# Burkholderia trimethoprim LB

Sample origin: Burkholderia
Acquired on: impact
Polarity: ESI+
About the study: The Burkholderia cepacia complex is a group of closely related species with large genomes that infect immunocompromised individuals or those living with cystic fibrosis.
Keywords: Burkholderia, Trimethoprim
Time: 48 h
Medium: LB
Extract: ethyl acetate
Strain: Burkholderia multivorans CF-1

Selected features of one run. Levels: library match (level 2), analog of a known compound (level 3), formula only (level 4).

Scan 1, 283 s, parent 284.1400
peak_mz:130.0650, i:1.00, annotation:C9H8N+
peak_mz:131.0682, i:0.11
peak_mz:132.0805, i:0.06, annotation:C9H10N+
peak_mz:170.0598, i:0.05, annotation:C11H8NO+
peak_mz:284.1383, i:0.20, annotation:C16H18N3O2+ precursor
What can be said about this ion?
[M+H]+ of C16H17N3O2: cyclo(L-Trp-L-Pro), O=C1NC(Cc2c[nH]c3ccccc23)C(=O)N2CCCC12, or an isomer much like it. Class: Carboxylic acids and derivatives.
Structure candidates for C16H17N3O2 [M+H]+, most likely first: cyclo(L-Trp-L-Pro), O=C1NC(Cc2c[nH]c3ccccc23)C(=O)N2CCCC12 (0.98); none of these (0.02)

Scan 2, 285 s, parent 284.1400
peak_mz:130.0649, i:1.00, annotation:C9H8N+
peak_mz:131.0683, i:0.07
peak_mz:132.0813, i:0.06, annotation:C9H10N+
peak_mz:170.0601, i:0.04
peak_mz:284.1393, i:0.25, annotation:C16H18N3O2+ precursor
What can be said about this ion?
[M+H]+ of C16H17N3O2: cyclo(L-Trp-L-Pro), O=C1NC(Cc2c[nH]c3ccccc23)C(=O)N2CCCC12, or an isomer much like it. Class: Carboxylic acids and derivatives.
Structure candidates for C16H17N3O2 [M+H]+, most likely first: cyclo(L-Trp-L-Pro), O=C1NC(Cc2c[nH]c3ccccc23)C(=O)N2CCCC12 (0.98); none of these (0.02)

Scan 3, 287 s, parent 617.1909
peak_mz:110.0714, i:0.03, annotation:C5H8N3+
peak_mz:115.0508, i:0.04, annotation:C4H7N2O2+
peak_mz:235.1193, i:0.58
peak_mz:236.1220, i:0.06
peak_mz:291.1448, i:0.06
peak_mz:527.2238, i:0.08, annotation:C25H32F3N3O6+•
peak_mz:545.2335, i:0.06
peak_mz:599.1780, i:0.14, annotation:C26H30F3N4O7S+ (loss of H2O)
peak_mz:600.1824, i:0.05
peak_mz:601.1762, i:0.11
peak_mz:617.1869, i:1.00, annotation:C26H32F3N4O8S+ precursor
Annotation?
Ion C26H32F3N4O8S+; neutral C26H31F3N4O8S, RDBE 12; structure open.

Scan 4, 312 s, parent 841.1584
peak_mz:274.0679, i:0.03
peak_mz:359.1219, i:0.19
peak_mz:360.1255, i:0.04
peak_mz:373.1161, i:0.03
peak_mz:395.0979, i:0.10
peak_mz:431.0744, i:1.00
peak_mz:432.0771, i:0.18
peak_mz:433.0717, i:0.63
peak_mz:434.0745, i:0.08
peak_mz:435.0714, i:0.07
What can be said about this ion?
Not annotated.

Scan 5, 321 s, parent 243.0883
peak_mz:102.0551, i:0.10
peak_mz:103.0563, i:0.03
peak_mz:118.0654, i:0.04, annotation:C8H8N+
peak_mz:130.0647, i:0.06, annotation:C9H8N+
peak_mz:145.0753, i:0.10, annotation:C9H9N2+ (loss of C3H2N2O2)
peak_mz:157.0642, i:0.03
peak_mz:170.0715, i:0.13, annotation:C10H8N3+ (loss of C2H3NO2)
peak_mz:172.0869, i:0.45, annotation:C10H10N3+ (loss of C2HNO2)
peak_mz:173.0897, i:0.05
peak_mz:198.0663, i:0.50, annotation:C11H8N3O+ (loss of CH3NO)
peak_mz:199.0687, i:0.07
peak_mz:200.0817, i:0.05, annotation:C11H10N3O+ (loss of HNCO)
peak_mz:216.0771, i:0.11, annotation:C11H10N3O2+ (loss of HCN)
peak_mz:243.0877, i:1.00, annotation:C12H11N4O2+ precursor
Which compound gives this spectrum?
lumichrome, C12H10N4O2, [M+H]+, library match (level 2). SMILES Cc1cc2nc3[nH]c(=O)[nH]c(=O)c3nc2cc1C. Compound class: Pteridines and derivatives.

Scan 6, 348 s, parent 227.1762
peak_mz:69.0703, i:0.02
peak_mz:72.0443, i:0.10, annotation:C3H6NO+
peak_mz:86.0967, i:0.70, annotation:C5H12N+
peak_mz:87.0993, i:0.05
peak_mz:98.0972, i:0.05, annotation:C6H12N+
peak_mz:113.0352, i:0.03, annotation:C4H5N2O2+
peak_mz:114.0914, i:0.16, annotation:C6H12NO+
peak_mz:154.1591, i:0.20, annotation:C10H20N+ (loss of C2H3NO2)
peak_mz:182.1547, i:0.19, annotation:C11H20NO+ (loss of CH3NO)
peak_mz:199.1805, i:0.17, annotation:C11H23N2O+ (loss of CO)
peak_mz:227.1758, i:1.00, annotation:C12H23N2O2+ precursor
Identity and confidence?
Composition C12H23N2O2+; not identified further. Class: Carboxylic acids and derivatives.

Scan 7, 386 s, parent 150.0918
peak_mz:105.0706, i:0.11, annotation:C8H9+ (loss of CH3NO)
peak_mz:117.0576, i:1.00, annotation:C8H7N+•
peak_mz:118.0601, i:0.09
peak_mz:132.0805, i:0.56, annotation:C9H10N+ (loss of H2O)
peak_mz:133.0831, i:0.05
peak_mz:150.0915, i:0.15, annotation:C9H12NO+ precursor
Annotation?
C9H12NO+; most likely C9H11NO as [M+H]+. No structure assigned.
Structure candidates for C9H11NO [M+H]+, most likely first: Cathinone, CC(N)C(=O)c1ccccc1 (0.37); 2-amino-1-(4-methylphenyl)ethanone, Cc1ccc(C(=O)CN)cc1 (0.05); 2-(methylamino)-1-phenylethanone, CNCC(=O)c1ccccc1 (0.04); none of these (0.54)

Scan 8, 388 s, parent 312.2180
peak_mz:94.0651, i:0.12, annotation:C6H8N+
peak_mz:108.0818, i:0.07, annotation:C7H10N+
peak_mz:125.0599, i:0.07, annotation:C7H9O2+
peak_mz:148.0758, i:0.07, annotation:C9H10NO+
peak_mz:166.0870, i:0.10, annotation:C9H12NO2+
peak_mz:206.1914, i:0.09, annotation:C14H24N+
peak_mz:234.1849, i:0.07, annotation:C15H24NO+ (loss of C2H6O3)
peak_mz:238.1808, i:0.08, annotation:C14H24NO2+ (loss of C3H6O2)
peak_mz:252.1960, i:0.14, annotation:C15H26NO2+ (loss of C2H4O2)
peak_mz:270.1460, i:0.18
peak_mz:276.1959, i:0.12, annotation:C17H26NO2+ (loss of 2 H2O)
peak_mz:294.2057, i:1.00, annotation:C17H28NO3+ (loss of H2O)
peak_mz:295.2095, i:0.17
peak_mz:312.2169, i:0.60, annotation:C17H30NO4+ precursor
What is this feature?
Composition C17H30NO4+; not identified further.
